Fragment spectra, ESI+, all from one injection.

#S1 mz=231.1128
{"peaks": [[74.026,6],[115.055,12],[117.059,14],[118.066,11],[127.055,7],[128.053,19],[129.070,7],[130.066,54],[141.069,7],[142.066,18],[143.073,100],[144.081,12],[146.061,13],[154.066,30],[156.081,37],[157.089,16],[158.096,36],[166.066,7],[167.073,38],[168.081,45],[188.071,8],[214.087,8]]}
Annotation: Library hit: Tetrahydroharman-3-carboxylic acid; C13H14N2O2; [M+H]+; CC1NC(C(=O)O)Cc2c1[nH]c1ccccc21. (Alkaloids and derivatives > Harmala alkaloids). Elutes at 331 s.
Peak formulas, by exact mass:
- 168.081 C12H10N+ (loss of CH5NO2)
- 167.073 C12H9N+•
- 158.096 C11H12N+ (loss of C2H3NO2)
- 157.089 C11H11N+•
- 156.081 C11H10N+ (loss of C2H5NO2)
- 154.066 C11H8N+ (loss of C2H7NO2)
- 146.061 C9H8NO+ (loss of C4H7NO)
- 144.081 C10H10N+ (loss of C3H5NO2)
- 143.073 C10H9N+•
- 142.066 C10H8N+ (loss of C3H7NO2)
- 141.069 C11H9+ (loss of C2H6N2O2)
- 130.066 C9H8N+ indolylmethyl (quinolinium)
- 129.070 C10H9+
- 127.055 C10H7+
- 118.066 C8H8N+
- 115.055 C9H7+

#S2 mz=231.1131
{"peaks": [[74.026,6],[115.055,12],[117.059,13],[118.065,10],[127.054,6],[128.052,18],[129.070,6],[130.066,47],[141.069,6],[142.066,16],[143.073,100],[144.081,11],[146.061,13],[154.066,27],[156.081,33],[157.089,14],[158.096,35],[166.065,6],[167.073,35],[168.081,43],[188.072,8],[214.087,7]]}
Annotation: [M+H]+ of Tetrahydroharman-3-carboxylic acid (C13H14N2O2); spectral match. CC1NC(C(=O)O)Cc2c1[nH]c1ccccc21. Compound class: Harmala alkaloids. Elutes at 332 s.
Peak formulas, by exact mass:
- 168.081 C12H10N+ (loss of CH5NO2)
- 167.073 C12H9N+•
- 158.096 C11H12N+ (loss of C2H3NO2)
- 157.089 C11H11N+•
- 156.081 C11H10N+ (loss of C2H5NO2)
- 154.066 C11H8N+ (loss of C2H7NO2)
- 146.061 C9H8NO+ (loss of C4H7NO)
- 144.081 C10H10N+ (loss of C3H5NO2)
- 143.073 C10H9N+•
- 142.066 C10H8N+ (loss of C3H7NO2)
- 130.066 C9H8N+ indolylmethyl (quinolinium)
- 129.070 C10H9+
- 127.054 C10H7+
- 118.065 C8H8N+
- 117.059 C8H7N+•
- 115.055 C9H7+

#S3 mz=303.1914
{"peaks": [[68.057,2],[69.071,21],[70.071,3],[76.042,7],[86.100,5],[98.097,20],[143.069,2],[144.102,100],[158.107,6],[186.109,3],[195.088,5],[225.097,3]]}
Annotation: Likely formula C14H26N2O5 ([M+H]+, ion C14H27N2O5+). Likely class: Carboxylic acids and derivatives. Elutes at 332 s.
Peak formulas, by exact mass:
- 144.102 C7H14NO2+
- 98.097 C6H12N+
- 69.071 C5H9+

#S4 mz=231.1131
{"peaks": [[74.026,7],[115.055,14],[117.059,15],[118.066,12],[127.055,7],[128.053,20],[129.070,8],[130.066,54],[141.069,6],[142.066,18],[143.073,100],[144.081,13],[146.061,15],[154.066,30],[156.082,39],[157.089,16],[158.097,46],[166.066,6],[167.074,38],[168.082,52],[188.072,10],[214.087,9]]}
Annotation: [M+H]+ of Tetrahydroharman-3-carboxylic acid (C13H14N2O2); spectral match. CC1NC(C(=O)O)Cc2c1[nH]c1ccccc21. (Harmala alkaloids). Elutes at 333 s.
Peak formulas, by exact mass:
- 168.082 C12H10N+ (loss of CH5NO2)
- 167.074 C12H9N+•
- 158.097 C11H12N+ (loss of C2H3NO2)
- 157.089 C11H11N+•
- 156.082 C11H10N+ (loss of C2H5NO2)
- 154.066 C11H8N+ (loss of C2H7NO2)
- 146.061 C9H8NO+ (loss of C4H7NO)
- 144.081 C10H10N+ (loss of C3H5NO2)
- 143.073 C10H9N+•
- 142.066 C10H8N+ (loss of C3H7NO2)
- 141.069 C11H9+ (loss of C2H6N2O2)
- 130.066 C9H8N+ indolylmethyl (quinolinium)
- 129.070 C10H9+
- 127.055 C10H7+
- 118.066 C8H8N+
- 115.055 C9H7+

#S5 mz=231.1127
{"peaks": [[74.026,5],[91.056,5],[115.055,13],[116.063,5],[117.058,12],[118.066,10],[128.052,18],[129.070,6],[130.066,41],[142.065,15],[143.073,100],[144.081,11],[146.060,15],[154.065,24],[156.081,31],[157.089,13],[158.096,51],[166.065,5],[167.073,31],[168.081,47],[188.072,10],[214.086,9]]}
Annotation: [M+H]+ of Tetrahydroharman-3-carboxylic acid (C13H14N2O2); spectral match. CC1NC(C(=O)O)Cc2c1[nH]c1ccccc21. Class: Alkaloids and derivatives / Harmala alkaloids. Elutes at 335 s.
Peak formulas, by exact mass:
- 168.081 C12H10N+ (loss of CH5NO2)
- 167.073 C12H9N+•
- 158.096 C11H12N+ (loss of C2H3NO2)
- 157.089 C11H11N+•
- 156.081 C11H10N+ (loss of C2H5NO2)
- 154.065 C11H8N+ (loss of C2H7NO2)
- 146.060 C9H8NO+ (loss of C4H7NO)
- 144.081 C10H10N+ (loss of C3H5NO2)
- 143.073 C10H9N+•
- 142.065 C10H8N+ (loss of C3H7NO2)
- 130.066 C9H8N+ indolylmethyl (quinolinium)
- 129.070 C10H9+
- 118.066 C8H8N+
- 117.058 C8H7N+•
- 115.055 C9H7+

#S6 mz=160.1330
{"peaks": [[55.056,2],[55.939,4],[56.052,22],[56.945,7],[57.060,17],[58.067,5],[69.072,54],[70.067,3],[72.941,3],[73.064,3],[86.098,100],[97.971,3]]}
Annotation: Composition C8H18NO2+; not identified further. Likely class: Carboxylic acids and derivatives. Elutes at 336 s.
Peak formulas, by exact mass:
- 86.098 C5H12N+ (loss of C3H6O2)

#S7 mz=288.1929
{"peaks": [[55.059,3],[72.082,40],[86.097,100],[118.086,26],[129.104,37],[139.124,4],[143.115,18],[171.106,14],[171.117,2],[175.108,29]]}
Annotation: Likely formula C13H25N3O4 ([M+H]+, ion C13H26N3O4+). Likely class: Polypeptides. Elutes at 343 s.
Peak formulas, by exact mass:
- 175.108 C7H15N2O3+
- 139.124 C8H15N2+
- 129.104 C6H13N2O+
- 118.086 C5H12NO2+
- 86.097 C5H12N+
Structure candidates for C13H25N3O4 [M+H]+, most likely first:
- Ile-Gly-Val, CCC(C)C(N)C(=O)NCC(=O)NC(C(=O)O)C(C)C: 0.53
- Leu-Gly-Val, CC(C)CC(N)C(=O)NCC(=O)NC(C(=O)O)C(C)C: 0.06
- none of these: 0.41

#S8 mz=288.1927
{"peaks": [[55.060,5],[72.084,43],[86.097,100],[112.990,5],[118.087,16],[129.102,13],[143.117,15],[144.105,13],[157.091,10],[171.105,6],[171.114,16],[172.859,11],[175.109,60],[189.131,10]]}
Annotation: Likely formula C13H25N3O4 ([M+H]+, ion C13H26N3O4+). Likely class: Polypeptides. Elutes at 344 s.
Peak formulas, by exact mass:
- 175.109 C7H15N2O3+
- 171.114 C8H15N2O2+
- 143.117 C7H15N2O+
- 129.102 C6H13N2O+
- 118.087 C5H12NO2+
- 86.097 C5H12N+
Structure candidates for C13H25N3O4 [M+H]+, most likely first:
- Ile-Gly-Val, CCC(C)C(N)C(=O)NCC(=O)NC(C(=O)O)C(C)C: 0.53
- Leu-Gly-Val, CC(C)CC(N)C(=O)NCC(=O)NC(C(=O)O)C(C)C: 0.06
- none of these: 0.41

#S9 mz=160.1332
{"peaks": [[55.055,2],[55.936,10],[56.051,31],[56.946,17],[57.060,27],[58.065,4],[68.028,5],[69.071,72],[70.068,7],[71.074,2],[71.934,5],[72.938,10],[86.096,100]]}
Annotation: Composition C8H18NO2+; not identified further. Likely class: Carboxylic acids and derivatives. Elutes at 344 s.
Peak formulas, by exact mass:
- 86.096 C5H12N+ (loss of C3H6O2)
- 69.071 C5H9+ (loss of C3H9NO2)

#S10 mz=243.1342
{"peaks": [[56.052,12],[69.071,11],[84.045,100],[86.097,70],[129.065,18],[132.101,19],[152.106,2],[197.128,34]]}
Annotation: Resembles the [M+H]+ spectrum of Pyroglutamylvaline (CC(C)C(NC(=O)C1CCC(=O)N1)C(=O)O, m/z 229.1183); the precursor differs by +CH2. Ion C11H19N2O4+, neutral C11H18N2O4. Reads as one more CH2 (methylated form or homolog). The scaffold is a hypothesis. Elutes at 347 s.
Peak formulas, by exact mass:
- 197.128 C10H17N2O2+ (loss of CH2O2)
- 129.065 C5H9N2O2+
- 86.097 C5H12N+
- 84.045 C4H6NO+
- 69.071 C5H9+

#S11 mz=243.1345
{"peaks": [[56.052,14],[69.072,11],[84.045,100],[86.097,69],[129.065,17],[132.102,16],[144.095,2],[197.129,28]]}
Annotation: Level 3: related to the [M+H]+ ion of Pyroglutamylvaline, CC(C)C(NC(=O)C1CCC(=O)N1)C(=O)O, with +CH2 (+14.0157 Da). So [M+H]+ of C11H18N2O4. Most simply one more CH2 (methylated form or homolog), position undetermined. The scaffold is a hypothesis. Elutes at 350 s.
Peak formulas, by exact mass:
- 197.129 C10H17N2O2+ (loss of CH2O2)
- 132.102 C6H14NO2+
- 129.065 C5H9N2O2+
- 86.097 C5H12N+
- 84.045 C4H6NO+

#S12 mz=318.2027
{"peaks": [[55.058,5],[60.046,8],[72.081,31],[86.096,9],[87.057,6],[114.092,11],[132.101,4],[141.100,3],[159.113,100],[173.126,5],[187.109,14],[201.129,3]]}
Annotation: Likely formula C14H27N3O5 ([M+H]+, ion C14H28N3O5+). Likely class: Carboxylic acids and derivatives. Elutes at 354 s.
Peak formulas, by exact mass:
- 187.109 C8H15N2O3+
- 159.113 C7H15N2O2+
- 114.092 C6H12NO+
- 86.096 C5H12N+
- 72.081 C4H10N+
Structure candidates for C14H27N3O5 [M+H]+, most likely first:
- Ser-Val-Leu, CC(C)CC(NC(=O)C(NC(=O)C(N)CO)C(C)C)C(=O)O: 0.13
- Ser-Val-Ile, CCC(C)C(NC(=O)C(NC(=O)C(N)CO)C(C)C)C(=O)O: 0.12
- none of these: 0.75

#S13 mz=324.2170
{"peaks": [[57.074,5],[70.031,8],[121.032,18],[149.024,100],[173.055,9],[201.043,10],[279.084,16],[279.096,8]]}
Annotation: Composition C18H30NO4+; not identified further. Likely class: Benzene and substituted derivatives. Elutes at 357 s.
Peak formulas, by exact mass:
- 149.024 C8H5O3+

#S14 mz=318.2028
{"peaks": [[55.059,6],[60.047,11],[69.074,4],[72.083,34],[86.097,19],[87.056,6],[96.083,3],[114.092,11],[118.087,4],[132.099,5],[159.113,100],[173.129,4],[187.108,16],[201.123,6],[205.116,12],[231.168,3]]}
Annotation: Likely formula C14H27N3O5 ([M+H]+, ion C14H28N3O5+). Likely class: Carboxylic acids and derivatives. Elutes at 359 s.
Peak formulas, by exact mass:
- 201.123 C9H17N2O3+
- 187.108 C8H15N2O3+
- 159.113 C7H15N2O2+
- 114.092 C6H12NO+
- 87.056 C3H7N2O+
- 86.097 C5H12N+
Structure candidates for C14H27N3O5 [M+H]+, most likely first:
- Ser-Val-Leu, CC(C)CC(NC(=O)C(NC(=O)C(N)CO)C(C)C)C(=O)O: 0.13
- Ser-Val-Ile, CCC(C)C(NC(=O)C(NC(=O)C(N)CO)C(C)C)C(=O)O: 0.12
- none of these: 0.75

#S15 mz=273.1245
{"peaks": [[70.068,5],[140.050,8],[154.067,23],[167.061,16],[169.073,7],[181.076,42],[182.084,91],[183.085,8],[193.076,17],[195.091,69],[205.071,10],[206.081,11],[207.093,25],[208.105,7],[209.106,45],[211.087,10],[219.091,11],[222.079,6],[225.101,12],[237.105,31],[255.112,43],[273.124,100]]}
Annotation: Likely formula C15H16N2O3 ([M+H]+, ion C15H17N2O3+). Elutes at 360 s.
Peak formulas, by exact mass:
- 273.124 C15H17N2O3+ (precursor)
- 255.112 C15H15N2O2+ (loss of H2O)
- 225.101 C14H13N2O+ (loss of CH4O2)
- 219.091 C15H11N2+ (loss of 3 H2O)
- 211.087 C13H11N2O+ (loss of C2H6O2)
- 209.106 C11H15NO3+•
- 207.093 C14H11N2+ (loss of CH6O3)
- 206.081 C11H12NO3+ (loss of C4H5N)
- 195.091 C13H11N2+ (loss of C2H6O3)
- 193.076 C13H9N2+ (loss of C2H8O3)
- 182.084 C12H10N2+•
- 181.076 C12H9N2+ (loss of C3H8O3)
- 167.061 C11H7N2+
- 140.050 C10H6N+
Structure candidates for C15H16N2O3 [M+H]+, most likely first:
- 4-(9H-Pyrido[3,4-b]indol-1-yl)-1,2,4-butanetriol, OCC(O)CC(O)c1nccc2c1[nH]c1ccccc12: 0.19
- OCC(O)C(O)Cc1nccc2c1[nH]c1ccccc12 (in silico): 0.12
- none of these: 0.69

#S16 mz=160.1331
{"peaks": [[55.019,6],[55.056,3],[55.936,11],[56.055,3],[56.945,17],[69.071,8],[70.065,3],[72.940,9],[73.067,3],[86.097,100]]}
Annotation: Composition C8H18NO2+; not identified further. Likely class: Carboxylic acids and derivatives. Elutes at 373 s.
Peak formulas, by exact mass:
- 86.097 C5H12N+ (loss of C3H6O2)
- 55.019 C3H3O+

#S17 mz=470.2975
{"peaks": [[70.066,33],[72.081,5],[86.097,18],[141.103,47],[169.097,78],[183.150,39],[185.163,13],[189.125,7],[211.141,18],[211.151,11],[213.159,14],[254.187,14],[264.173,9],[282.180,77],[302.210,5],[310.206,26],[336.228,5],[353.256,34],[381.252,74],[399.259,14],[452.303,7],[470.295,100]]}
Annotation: Likely formula C22H39N5O6 ([M+H]+, ion C22H40N5O6+). Likely class: Polypeptides. Elutes at 376 s.
Peak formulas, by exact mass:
- 470.295 C22H40N5O6+ (precursor)
- 399.259 C19H35N4O5+ (loss of C3H5NO)
- 381.252 C19H33N4O4+ (loss of C3H7NO2)
- 353.256 C18H33N4O3+
- 336.228 C18H30N3O3+
- 310.206 C20H26N2O+•
- 264.173 C19H22N+
- 254.187 C13H24N3O2+
- 211.141 C6H19N4O4+
- 189.125 C8H17N2O3+
- 183.150 C10H19N2O+
- 169.097 C8H13N2O2+
- 141.103 C7H13N2O+
- 86.097 C5H12N+
- 72.081 C4H10N+
- 70.066 C4H8N+

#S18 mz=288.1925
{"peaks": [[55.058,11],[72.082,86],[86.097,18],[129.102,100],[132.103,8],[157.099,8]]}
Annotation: Likely formula C13H25N3O4 ([M+H]+, ion C13H26N3O4+). Likely class: Carboxylic acids and derivatives. Elutes at 377 s.
Peak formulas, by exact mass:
- 132.103 C6H14NO2+
- 129.102 C6H13N2O+
- 86.097 C5H12N+
Structure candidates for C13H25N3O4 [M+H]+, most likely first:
- Gly-Val-Leu, CC(C)CC(NC(=O)C(NC(=O)CN)C(C)C)C(=O)O: 0.32
- Gly-Val-Ile, CCC(C)C(NC(=O)C(NC(=O)CN)C(C)C)C(=O)O: 0.07
- none of these: 0.61

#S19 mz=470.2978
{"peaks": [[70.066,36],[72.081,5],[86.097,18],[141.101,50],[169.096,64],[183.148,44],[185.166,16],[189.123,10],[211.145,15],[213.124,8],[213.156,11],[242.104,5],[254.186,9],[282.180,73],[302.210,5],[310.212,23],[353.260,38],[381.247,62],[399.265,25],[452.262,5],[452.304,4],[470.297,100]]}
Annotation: Likely formula C22H39N5O6 ([M+H]+, ion C22H40N5O6+). Likely class: Polypeptides. Elutes at 377 s.
Peak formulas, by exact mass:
- 470.297 C22H40N5O6+ (precursor)
- 353.260 C21H31N5+•
- 310.212 C16H28N3O3+
- 282.180 C14H24N3O3+
- 254.186 C13H24N3O2+
- 213.124 C10H17N2O3+
- 211.145 C11H19N2O2+
- 189.123 C8H17N2O3+
- 185.166 C10H21N2O+
- 169.096 C6H11N5O+•
- 86.097 C5H12N+
- 72.081 C4H10N+
- 70.066 C4H8N+

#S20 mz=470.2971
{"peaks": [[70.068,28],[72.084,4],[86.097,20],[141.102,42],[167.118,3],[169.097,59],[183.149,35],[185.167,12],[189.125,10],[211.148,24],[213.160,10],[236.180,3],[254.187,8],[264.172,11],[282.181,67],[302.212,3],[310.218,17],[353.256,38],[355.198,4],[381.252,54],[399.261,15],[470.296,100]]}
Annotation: Likely formula C22H39N5O6 ([M+H]+, ion C22H40N5O6+). Likely class: Polypeptides. Elutes at 378 s.
Peak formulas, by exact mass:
- 470.296 C22H40N5O6+ (precursor)
- 399.261 C19H35N4O5+ (loss of C3H5NO)
- 381.252 C19H33N4O4+ (loss of C3H7NO2)
- 355.198 C16H27N4O5+
- 353.256 C18H33N4O3+
- 282.181 C14H24N3O3+
- 264.172 C14H22N3O2+
- 254.187 C13H24N3O2+
- 213.160 C11H21N2O2+
- 211.148 C16H19+
- 189.125 C11H15N3+•
- 183.149 C10H19N2O+
- 169.097 C8H13N2O2+
- 141.102 C7H13N2O+
- 86.097 C5H12N+

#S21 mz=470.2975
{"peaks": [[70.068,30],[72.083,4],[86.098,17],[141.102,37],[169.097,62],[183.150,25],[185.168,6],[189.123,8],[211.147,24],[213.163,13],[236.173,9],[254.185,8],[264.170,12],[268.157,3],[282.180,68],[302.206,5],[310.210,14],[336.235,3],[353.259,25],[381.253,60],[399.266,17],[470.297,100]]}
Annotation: Likely formula C22H39N5O6 ([M+H]+, ion C22H40N5O6+). Likely class: Polypeptides. Elutes at 380 s.
Peak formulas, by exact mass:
- 470.297 C22H40N5O6+ (precursor)
- 399.266 C22H33N5O2+•
- 310.210 C11H28N5O5+
- 264.170 C14H22N3O2+
- 254.185 C13H24N3O2+
- 236.173 C8H22N5O3+
- 213.163 C16H21+
- 211.147 C16H19+
- 189.123 C8H17N2O3+
- 183.150 C10H19N2O+
- 169.097 C8H13N2O2+
- 141.102 C7H13N2O+

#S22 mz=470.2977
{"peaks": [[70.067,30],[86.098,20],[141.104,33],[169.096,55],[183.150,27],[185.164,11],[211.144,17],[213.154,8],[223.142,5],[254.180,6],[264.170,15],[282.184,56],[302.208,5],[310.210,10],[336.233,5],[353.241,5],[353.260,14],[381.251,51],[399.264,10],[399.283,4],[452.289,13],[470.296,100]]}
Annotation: Likely formula C22H39N5O6 ([M+H]+, ion C22H40N5O6+). Likely class: Polypeptides. Elutes at 381 s.
Peak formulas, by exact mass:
- 470.296 C22H40N5O6+ (precursor)
- 452.289 C22H38N5O5+ (loss of H2O)
- 381.251 C19H33N4O4+ (loss of C3H7NO2)
- 353.260 C21H31N5+•
- 353.241 C14H33N4O6+
- 310.210 C11H28N5O5+
- 302.208 C14H28N3O4+
- 282.184 C19H24NO+
- 264.170 C14H22N3O2+
- 254.180 C17H22N2+•
- 223.142 C7H19N4O4+
- 211.144 C11H19N2O2+
- 183.150 C10H19N2O+
- 169.096 C6H11N5O+•

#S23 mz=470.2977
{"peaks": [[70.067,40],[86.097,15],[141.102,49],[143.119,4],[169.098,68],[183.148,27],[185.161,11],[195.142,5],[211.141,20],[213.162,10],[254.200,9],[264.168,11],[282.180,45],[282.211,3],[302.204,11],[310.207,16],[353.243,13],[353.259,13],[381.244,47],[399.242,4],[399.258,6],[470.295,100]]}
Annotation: Likely formula C22H39N5O6 ([M+H]+, ion C22H40N5O6+). Likely class: Polypeptides. Elutes at 382 s.
Peak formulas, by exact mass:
- 470.295 C22H40N5O6+ (precursor)
- 399.258 C19H35N4O5+ (loss of C3H5NO)
- 399.242 C22H31N4O3+ (loss of H9NO3)
- 353.243 C19H33N2O4+
- 310.207 C11H28N5O5+
- 282.180 C14H24N3O3+
- 264.168 C9H22N5O4+
- 211.141 C6H19N4O4+
- 169.098 C8H13N2O2+
- 143.119 C7H15N2O+
- 141.102 C7H13N2O+
- 86.097 C5H12N+

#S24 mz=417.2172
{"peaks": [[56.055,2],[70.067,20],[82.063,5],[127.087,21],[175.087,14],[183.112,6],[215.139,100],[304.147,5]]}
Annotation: Likely formula C18H32N4O5S ([M+H]+, ion C18H33N4O5S+). Likely class: Polypeptides. Elutes at 390 s.
Peak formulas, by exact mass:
- 304.147 C16H22N3OS+
- 215.139 C10H19N2O3+
- 183.112 C9H15N2O2+
- 175.087 C10H11N2O+
- 127.087 C6H11N2O+
Structure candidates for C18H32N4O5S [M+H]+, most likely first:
- CSCCC(NC(=O)C(C)N)C(=O)N1CCCC1C(=O)NC(C(=O)O)C(C)C (in silico): 0.14
- none of these: 0.86

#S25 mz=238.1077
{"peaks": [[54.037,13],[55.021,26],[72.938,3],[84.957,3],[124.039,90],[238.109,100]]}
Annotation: Likely formula C12H15NO4 ([M+H]+, ion C12H16NO4+). Elutes at 402 s.
Peak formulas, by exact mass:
- 238.109 C12H16NO4+ (precursor)
- 124.039 C6H6NO2+
Structure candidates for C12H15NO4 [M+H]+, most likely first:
- 4-methyl-2-(pyridine-3-carbonyloxy)pentanoic acid, CC(C)CC(OC(=O)c1cccnc1)C(=O)O: 0.15
- none of these: 0.85

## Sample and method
Source given for the study: vinegar
Instrument: Agilent 5977B,  TripleTOF5600
Material: commercial vinegar
Dataset: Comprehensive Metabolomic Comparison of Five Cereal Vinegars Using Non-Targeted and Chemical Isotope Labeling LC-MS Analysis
Tags: GC-MS, LC-MS
